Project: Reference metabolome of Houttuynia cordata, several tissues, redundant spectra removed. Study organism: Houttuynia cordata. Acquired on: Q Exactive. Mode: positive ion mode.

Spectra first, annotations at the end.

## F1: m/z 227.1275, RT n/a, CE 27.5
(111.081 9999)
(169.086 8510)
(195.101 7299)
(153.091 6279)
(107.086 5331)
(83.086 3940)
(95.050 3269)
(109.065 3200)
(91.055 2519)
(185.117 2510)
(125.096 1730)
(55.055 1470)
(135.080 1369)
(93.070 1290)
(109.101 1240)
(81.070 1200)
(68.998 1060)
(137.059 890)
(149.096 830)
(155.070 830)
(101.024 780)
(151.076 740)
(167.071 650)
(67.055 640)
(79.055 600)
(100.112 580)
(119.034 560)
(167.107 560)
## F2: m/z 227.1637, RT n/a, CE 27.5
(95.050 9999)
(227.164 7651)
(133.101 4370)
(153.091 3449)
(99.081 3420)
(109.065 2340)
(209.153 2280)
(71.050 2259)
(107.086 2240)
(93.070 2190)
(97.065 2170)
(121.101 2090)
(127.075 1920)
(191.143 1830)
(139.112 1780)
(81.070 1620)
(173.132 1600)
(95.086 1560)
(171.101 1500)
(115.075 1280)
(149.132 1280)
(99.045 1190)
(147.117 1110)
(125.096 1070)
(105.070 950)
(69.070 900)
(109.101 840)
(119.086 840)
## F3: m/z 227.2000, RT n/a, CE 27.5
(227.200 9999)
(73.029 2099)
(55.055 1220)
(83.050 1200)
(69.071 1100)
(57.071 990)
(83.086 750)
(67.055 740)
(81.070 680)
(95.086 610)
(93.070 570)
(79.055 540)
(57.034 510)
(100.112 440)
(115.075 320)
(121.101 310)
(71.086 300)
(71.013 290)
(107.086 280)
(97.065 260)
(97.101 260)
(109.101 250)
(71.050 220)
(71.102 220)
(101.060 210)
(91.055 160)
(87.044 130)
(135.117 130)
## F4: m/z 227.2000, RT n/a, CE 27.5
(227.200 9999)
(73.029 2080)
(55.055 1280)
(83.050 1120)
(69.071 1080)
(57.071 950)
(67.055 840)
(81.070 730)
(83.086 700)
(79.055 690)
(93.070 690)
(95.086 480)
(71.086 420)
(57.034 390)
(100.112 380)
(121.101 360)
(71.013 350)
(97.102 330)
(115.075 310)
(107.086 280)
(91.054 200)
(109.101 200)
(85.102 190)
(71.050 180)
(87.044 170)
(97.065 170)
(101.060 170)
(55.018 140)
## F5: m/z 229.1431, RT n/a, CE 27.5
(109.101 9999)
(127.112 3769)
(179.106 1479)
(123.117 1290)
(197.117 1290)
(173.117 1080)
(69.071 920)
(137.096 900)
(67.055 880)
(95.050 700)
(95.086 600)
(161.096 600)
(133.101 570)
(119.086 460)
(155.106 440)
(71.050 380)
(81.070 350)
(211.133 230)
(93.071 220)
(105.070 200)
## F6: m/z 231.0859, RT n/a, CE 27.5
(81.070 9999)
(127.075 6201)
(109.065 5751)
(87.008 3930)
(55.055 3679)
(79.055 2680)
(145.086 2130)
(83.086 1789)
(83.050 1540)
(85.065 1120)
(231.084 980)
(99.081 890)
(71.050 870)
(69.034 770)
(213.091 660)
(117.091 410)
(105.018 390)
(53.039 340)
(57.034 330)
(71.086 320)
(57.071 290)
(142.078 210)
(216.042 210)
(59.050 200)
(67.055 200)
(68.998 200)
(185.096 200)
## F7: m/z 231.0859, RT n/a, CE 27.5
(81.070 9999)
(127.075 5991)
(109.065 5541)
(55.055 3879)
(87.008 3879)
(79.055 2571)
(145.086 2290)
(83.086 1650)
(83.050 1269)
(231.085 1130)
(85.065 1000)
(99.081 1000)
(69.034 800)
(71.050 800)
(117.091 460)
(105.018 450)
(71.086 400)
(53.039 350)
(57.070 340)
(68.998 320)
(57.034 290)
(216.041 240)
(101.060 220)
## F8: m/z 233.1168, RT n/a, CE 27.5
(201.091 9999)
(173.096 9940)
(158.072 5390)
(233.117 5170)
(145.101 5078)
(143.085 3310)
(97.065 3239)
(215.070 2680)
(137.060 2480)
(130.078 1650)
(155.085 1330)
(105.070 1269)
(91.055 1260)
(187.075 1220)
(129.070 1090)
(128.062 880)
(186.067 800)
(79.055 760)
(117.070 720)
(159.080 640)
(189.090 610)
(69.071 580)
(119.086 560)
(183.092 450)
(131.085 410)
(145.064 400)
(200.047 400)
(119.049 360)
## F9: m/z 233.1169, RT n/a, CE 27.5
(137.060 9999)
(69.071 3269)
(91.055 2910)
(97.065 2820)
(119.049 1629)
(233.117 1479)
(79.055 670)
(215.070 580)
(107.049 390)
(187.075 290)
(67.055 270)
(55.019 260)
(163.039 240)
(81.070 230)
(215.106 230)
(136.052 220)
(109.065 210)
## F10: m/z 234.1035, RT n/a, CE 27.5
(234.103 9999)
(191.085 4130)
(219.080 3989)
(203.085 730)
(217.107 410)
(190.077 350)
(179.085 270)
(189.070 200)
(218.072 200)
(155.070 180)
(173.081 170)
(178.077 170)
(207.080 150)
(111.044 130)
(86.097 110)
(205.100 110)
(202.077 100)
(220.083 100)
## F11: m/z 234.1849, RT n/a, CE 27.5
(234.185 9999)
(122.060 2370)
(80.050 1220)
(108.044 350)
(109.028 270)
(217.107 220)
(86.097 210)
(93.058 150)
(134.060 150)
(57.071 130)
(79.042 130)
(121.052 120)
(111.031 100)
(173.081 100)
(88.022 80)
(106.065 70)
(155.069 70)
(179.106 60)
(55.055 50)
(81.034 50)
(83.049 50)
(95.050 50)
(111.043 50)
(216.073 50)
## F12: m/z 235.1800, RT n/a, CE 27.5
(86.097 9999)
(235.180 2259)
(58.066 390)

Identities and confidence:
F1 (227.1275): Likely formula C12H18O4 ([M+H]+, ion C12H19O4+). Likely class: Keto acids and derivatives. Confidence 0.95.
Peaks: 55.055 = C4H7+ | 67.055 = C5H7+ | 68.998 = C3HO2+ | 79.055 = C6H7+ | 81.070 = C6H9+ | 83.086 = C6H11+ | 91.055 = C7H7+ | 93.070 = C7H9+ | 95.050 = C6H7O+ | 101.024 = C4H5O3+ | 107.086 = C8H11+ | 109.065 = C7H9O+ | 109.101 = C8H13+ | 111.081 = C7H11O+ | 119.034 = C4H7O4+ | 125.096 = C8H13O+ | 135.080 = C9H11O+ (C3H8O3 lost) | 137.059 = C8H9O2+ (C4H10O2 lost) | 149.096 = C10H13O+ (C2H6O3 lost) | 151.076 = C9H11O2+ (C3H8O2 lost) | 153.091 = C9H13O2+ (C3H6O2 lost) | 155.070 = C8H11O3+ (C4H8O lost) | 167.071 = C9H11O3+ (C3H8O lost) | 167.107 = C10H15O2+ (C2H4O2 lost) | 169.086 = C9H13O3+ (C3H6O lost) | 185.117 = C10H17O3+ (C2H2O lost) | 195.101 = C11H15O3+ (CH4O lost)
F2 (227.1637): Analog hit: Walleminone | C=C1CC(O)C(O)C(C)C(=O)CC2C1CC2(C)C | [M+H]+ | delta -26.0157 | -C2H2. That gives C13H22O3 ([M+H]+). The scaffold is a hypothesis.
Peaks: 69.070 = C5H9+ | 71.050 = C4H7O+ | 81.070 = C6H9+ | 93.070 = C7H9+ | 95.050 = C6H7O+ | 95.086 = C7H11+ | 97.065 = C6H9O+ | 99.045 = C5H7O2+ | 99.081 = C6H11O+ | 105.070 = C8H9+ | 107.086 = C8H11+ | 109.065 = C7H9O+ | 109.101 = C8H13+ | 119.086 = C9H11+ | 121.101 = C9H13+ | 125.096 = C8H13O+ | 127.075 = C7H11O2+ | 133.101 = C10H13+ (C3H10O3 lost) | 147.117 = C11H15+ (C2H8O3 lost) | 149.132 = C11H17+ (C2H6O3 lost) | 153.091 = C9H13O2+ (C4H10O lost) | 171.101 = C9H15O3+ (C4H8 lost) | 191.143 = C13H19O+ (2 H2O lost) | 209.153 = C13H21O2+ (H2O lost) | 227.164 = C13H23O3+ (precursor)
F3 (227.2000): Ion formula C14H27O2+; adduct and structure open. Likely class: Fatty Acyls.
Peaks: 55.055 = C4H7+ | 57.034 = C3H5O+ | 57.071 = C4H9+ | 67.055 = C5H7+ | 69.071 = C5H9+ | 71.013 = C3H3O2+ | 71.050 = C4H7O+ | 71.086 = C5H11+ | 73.029 = C3H5O2+ | 79.055 = C6H7+ | 81.070 = C6H9+ | 83.050 = C5H7O+ | 83.086 = C6H11+ | 87.044 = C4H7O2+ | 91.055 = C7H7+ | 93.070 = C7H9+ | 95.086 = C7H11+ | 97.065 = C6H9O+ | 97.101 = C7H13+ | 101.060 = C5H9O2+ | 107.086 = C8H11+ | 109.101 = C8H13+ | 115.075 = C6H11O2+ | 121.101 = C9H13+ | 227.200 = C14H27O2+ (precursor)
F4 (227.2000): Ion formula C14H27O2+; adduct and structure open. Likely class: Fatty Acyls. Confidence 1.00.
Peaks: 55.018 = C3H3O+ | 55.055 = C4H7+ | 57.034 = C3H5O+ | 57.071 = C4H9+ | 67.055 = C5H7+ | 69.071 = C5H9+ | 71.013 = C3H3O2+ | 71.050 = C4H7O+ | 71.086 = C5H11+ | 73.029 = C3H5O2+ | 79.055 = C6H7+ | 81.070 = C6H9+ | 83.050 = C5H7O+ | 83.086 = C6H11+ | 85.102 = C6H13+ | 87.044 = C4H7O2+ | 91.054 = C7H7+ | 93.070 = C7H9+ | 95.086 = C7H11+ | 97.065 = C6H9O+ | 97.102 = C7H13+ | 101.060 = C5H9O2+ | 107.086 = C8H11+ | 109.101 = C8H13+ | 115.075 = C6H11O2+ | 121.101 = C9H13+ | 227.200 = C14H27O2+ (precursor)
F5 (229.1431): Likely formula C12H20O4 ([M+H]+, ion C12H21O4+). Likely class: Keto acids and derivatives. Confidence 0.99.
Peaks: 67.055 = C5H7+ | 69.071 = C5H9+ | 95.050 = C6H7O+ | 95.086 = C7H11+ | 109.101 = C8H13+ | 119.086 = C9H11+ | 123.117 = C9H15+ | 127.112 = C8H15O+ | 133.101 = C10H13+ (C2H8O4 lost) | 137.096 = C9H13O+ (C3H8O3 lost) | 155.106 = C9H15O2+ (C3H6O2 lost) | 161.096 = C11H13O+ (CH8O3 lost) | 173.117 = C9H17O3+ (C3H4O lost) | 179.106 = C11H15O2+ (CH6O2 lost) | 197.117 = C11H17O3+ (CH4O lost)
F6 (231.0859): Ion formula C10H15O6+; adduct and structure open. Confidence 0.99.
Peaks: 55.055 = C4H7+ | 69.034 = C4H5O+ | 71.050 = C4H7O+ | 79.055 = C6H7+ | 81.070 = C6H9+ | 83.050 = C5H7O+ | 83.086 = C6H11+ | 85.065 = C5H9O+ | 87.008 = C3H3O3+ | 99.081 = C6H11O+ | 109.065 = C7H9O+ | 117.091 = C6H13O2+ | 127.075 = C7H11O2+ | 145.086 = C7H13O3+ (C3H2O3 lost) | 231.084 = C10H15O6+ (precursor)
F7 (231.0859): Ion formula C10H15O6+; adduct and structure open.
Peaks: 55.055 = C4H7+ | 69.034 = C4H5O+ | 71.050 = C4H7O+ | 71.086 = C5H11+ | 79.055 = C6H7+ | 81.070 = C6H9+ | 83.050 = C5H7O+ | 83.086 = C6H11+ | 85.065 = C5H9O+ | 87.008 = C3H3O3+ | 99.081 = C6H11O+ | 105.018 = C3H5O4+ | 109.065 = C7H9O+ | 117.091 = C6H13O2+ | 127.075 = C7H11O2+ | 145.086 = C7H13O3+ (C3H2O3 lost) | 231.085 = C10H15O6+ (precursor)
F8 (233.1168): Ion formula C14H17O3+; adduct and structure open.
Peaks: 69.071 = C5H9+ | 79.055 = C6H7+ | 91.055 = C7H7+ | 97.065 = C6H9O+ | 105.070 = C8H9+ | 117.070 = C9H9+ | 119.086 = C9H11+ | 129.070 = C10H9+ | 130.078 = C10H10+• | 131.085 = C10H11+ | 137.060 = C8H9O2+ (C6H8O lost) | 143.085 = C11H11+ (C3H6O3 lost) | 145.064 = C10H9O+ (C4H8O2 lost) | 145.101 = C11H13+ (C3H4O3 lost) | 155.085 = C12H11+ (C2H6O3 lost) | 158.072 = C11H10O+• | 159.080 = C11H11O+ (C3H6O2 lost) | 173.096 = C12H13O+ (C2H4O2 lost) | 187.075 = C12H11O2+ (C2H6O lost) | 201.091 = C13H13O2+ (CH4O lost) | 233.117 = C14H17O3+ (precursor)
F9 (233.1169): Ion formula C14H17O3+; adduct and structure open.
Peaks: 69.071 = C5H9+ | 79.055 = C6H7+ | 91.055 = C7H7+ | 97.065 = C6H9O+ | 119.049 = C8H7O+ | 137.060 = C8H9O2+ (C6H8O lost) | 233.117 = C14H17O3+ (precursor)
F10 (234.1035): Not annotated.
F11 (234.1849): Likely formula C15H23NO ([M+H]+, ion C15H24NO+).
Possible structures for C15H23NO [M+H]+ (probability): 1-pyridin-3-yldecan-1-one, CCCCCCCCCC(=O)c1cccnc1: 16% | 1-pyridin-4-yldecan-1-one, CCCCCCCCCC(=O)c1ccncc1: 10% | none of these: 74%
Peaks: 57.071 = C4H9+ | 80.050 = C5H6N+ | 86.097 = C5H12N+ | 108.044 = C6H6NO+ | 122.060 = C7H8NO+ | 134.060 = C8H8NO+ | 234.185 = C15H24NO+ (precursor)
F12 (235.1800): Likely formula C14H22N2O ([M+H]+, ion C14H23N2O+). Confidence 0.99.
Peaks: 86.097 = C5H12N+ | 235.180 = C14H23N2O+ (precursor)
